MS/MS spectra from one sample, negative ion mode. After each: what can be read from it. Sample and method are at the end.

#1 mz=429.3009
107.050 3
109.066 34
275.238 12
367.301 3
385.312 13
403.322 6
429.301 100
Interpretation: Ion formula C27H41O4-; adduct and structure open.
Peak assignments: 107.050 C7H7O- | 109.066 C7H9O- | 275.238 C19H31O- | 367.301 C26H39O- | 385.312 C26H41O2- | 429.301 C27H41O4- precursor

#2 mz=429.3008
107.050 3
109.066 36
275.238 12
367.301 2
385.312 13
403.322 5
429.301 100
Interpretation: Ion formula C27H41O4-; adduct and structure open.
Peak assignments: 107.050 C7H7O- | 109.066 C7H9O- | 275.238 C19H31O- | 367.301 C26H39O- | 385.312 C26H41O2- | 429.301 C27H41O4- precursor

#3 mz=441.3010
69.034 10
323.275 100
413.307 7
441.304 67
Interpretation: Ion formula C28H41O4-; adduct and structure open.
Peak assignments: 69.034 C4H5O- | 323.275 C24H35- | 413.307 C27H41O3- | 441.304 C28H41O4- precursor

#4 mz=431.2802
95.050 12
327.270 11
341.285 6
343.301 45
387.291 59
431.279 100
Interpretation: Ion formula C26H39O5-; adduct and structure open.
Peak assignments: 95.050 C6H7O- | 327.270 C23H35O- | 341.285 C24H37O- | 343.301 C24H39O- | 387.291 C25H39O3- | 431.279 C26H39O5- precursor

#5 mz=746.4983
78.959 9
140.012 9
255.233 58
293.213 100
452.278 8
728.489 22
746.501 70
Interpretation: Lipid PE 34:2;O2 (C39H74NO10P, [M-H]-); chains and positions are not fixed.
Peak assignments: 78.959 O3P- | 140.012 C2H7NO4P- | 255.233 C16H31O2- | 293.213 C18H29O3- | 452.278 C21H43NO7P- | 728.489 C39H71NO9P- | 746.501 C39H73NO10P- precursor

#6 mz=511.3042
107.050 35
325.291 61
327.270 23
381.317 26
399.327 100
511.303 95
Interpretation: C29H44NaO6-; most likely C28H44O4 as [M-H+HCOONa]-. No structure assigned. Likely class: Steroids and steroid derivatives. This ion alone may not settle the call.
Peak assignments: 107.050 C7H7O- | 325.291 C24H37- | 327.270 C23H35O- | 381.317 C27H41O- | 399.327 C27H43O2- | 511.303 C29H44NaO6- precursor

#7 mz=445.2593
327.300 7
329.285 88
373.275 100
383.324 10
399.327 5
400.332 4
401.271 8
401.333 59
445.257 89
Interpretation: Unassigned.

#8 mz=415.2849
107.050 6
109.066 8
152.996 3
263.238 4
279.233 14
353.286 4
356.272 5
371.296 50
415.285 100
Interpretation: C26H39O4-; most likely C26H40O4 as [M-H]-. No structure assigned.
Peak assignments: 107.050 C7H7O- | 109.066 C7H9O- | 263.238 C18H31O- | 279.233 C18H31O2- | 353.286 C25H37O- | 371.296 C25H39O2- | 415.285 C26H39O4- precursor

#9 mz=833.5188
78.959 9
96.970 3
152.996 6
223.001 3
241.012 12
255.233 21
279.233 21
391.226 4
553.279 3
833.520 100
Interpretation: phosphatidylinositol; PI 16:0_18:2; C43H79O13P; [M-H]-. Chain lengths come from the fragments; sn-positions and double-bond positions are open.
Peak assignments: 78.959 O3P- | 96.970 H2O4P- | 152.996 C3H6O5P- | 223.001 C6H8O7P- | 241.012 C6H10O8P- | 255.233 C16H31O2- | 279.233 C18H31O2- | 391.226 C19H36O6P- | 553.279 C25H46O11P- | 833.520 C43H78O13P- precursor

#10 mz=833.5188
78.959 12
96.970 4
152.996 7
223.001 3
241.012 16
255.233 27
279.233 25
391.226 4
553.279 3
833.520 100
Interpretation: Lipid: PI 16:0_18:2 (C43H79O13P, [M-H]-).
Peak assignments: 78.959 O3P- | 96.970 H2O4P- | 152.996 C3H6O5P- | 223.001 C6H8O7P- | 241.012 C6H10O8P- | 255.233 C16H31O2- | 279.233 C18H31O2- | 391.226 C19H36O6P- | 553.279 C25H46O11P- | 833.520 C43H78O13P- precursor

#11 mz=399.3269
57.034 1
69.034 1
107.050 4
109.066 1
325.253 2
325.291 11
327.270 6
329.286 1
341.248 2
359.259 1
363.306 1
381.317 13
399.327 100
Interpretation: Ion formula C27H43O2-; adduct and structure open. Likely class: Steroids and steroid derivatives.
Peak assignments: 57.034 C3H5O- | 69.034 C4H5O- | 107.050 C7H7O- | 109.066 C7H9O- | 325.291 C24H37- | 327.270 C23H35O- | 341.248 C23H33O2- | 363.306 C27H39- | 381.317 C27H41O- | 399.327 C27H43O2- precursor

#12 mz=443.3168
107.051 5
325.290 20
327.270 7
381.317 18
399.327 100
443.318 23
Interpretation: Ion formula C28H43O4-; adduct and structure open. Likely class: Steroids and steroid derivatives.
Peak assignments: 107.051 C7H7O- | 325.290 C24H37- | 327.270 C23H35O- | 381.317 C27H41O- | 399.327 C27H43O2- | 443.318 C28H43O4- precursor

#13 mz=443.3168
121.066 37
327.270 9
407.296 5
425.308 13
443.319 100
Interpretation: C28H43O4-; most likely C28H44O4 as [M-H]-. No structure assigned.
Peak assignments: 121.066 C8H9O- | 327.270 C23H35O- | 407.296 C28H39O2- | 443.319 C28H43O4- precursor

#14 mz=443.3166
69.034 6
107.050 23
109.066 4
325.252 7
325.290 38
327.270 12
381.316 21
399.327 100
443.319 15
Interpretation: Ion formula C28H43O4-; adduct and structure open. Likely class: Steroids and steroid derivatives.
Peak assignments: 69.034 C4H5O- | 107.050 C7H7O- | 109.066 C7H9O- | 325.290 C24H37- | 327.270 C23H35O- | 381.316 C27H41O- | 399.327 C27H43O2- | 443.319 C28H43O4- precursor

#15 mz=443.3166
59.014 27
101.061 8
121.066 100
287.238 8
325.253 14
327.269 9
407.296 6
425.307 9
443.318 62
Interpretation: Ion formula C28H43O4-; adduct and structure open.
Peak assignments: 59.014 C2H3O2- | 101.061 C5H9O2- | 121.066 C8H9O- | 287.238 C20H31O- | 325.253 C23H33O- | 327.269 C23H35O- | 407.296 C28H39O2- | 425.307 C28H41O3- | 443.318 C28H43O4- precursor

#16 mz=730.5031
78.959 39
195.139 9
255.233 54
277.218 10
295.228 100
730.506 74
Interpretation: Lipid PE 34:2;O (C39H74NO9P, [M-H]-); chains and positions are not fixed.
Peak assignments: 78.959 O3P- | 195.139 C12H19O2- | 255.233 C16H31O2- | 277.218 C18H29O2- | 295.228 C18H31O3- | 730.506 C39H73NO9P- precursor

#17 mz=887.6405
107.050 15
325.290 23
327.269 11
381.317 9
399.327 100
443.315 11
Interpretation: Ion formula C56H87O8-; adduct and structure open.
Peak assignments: 107.050 C7H7O- | 325.290 C24H37- | 327.269 C23H35O- | 381.317 C27H41O- | 399.327 C27H43O2-

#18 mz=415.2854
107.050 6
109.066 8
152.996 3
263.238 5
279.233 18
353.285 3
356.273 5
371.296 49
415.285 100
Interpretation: C26H39O4-; most likely C26H40O4 as [M-H]-. No structure assigned.
Peak assignments: 107.050 C7H7O- | 109.066 C7H9O- | 263.238 C18H31O- | 279.233 C18H31O2- | 353.285 C25H37O- | 356.273 C24H36O2-• | 371.296 C25H39O2- | 415.285 C26H39O4- precursor
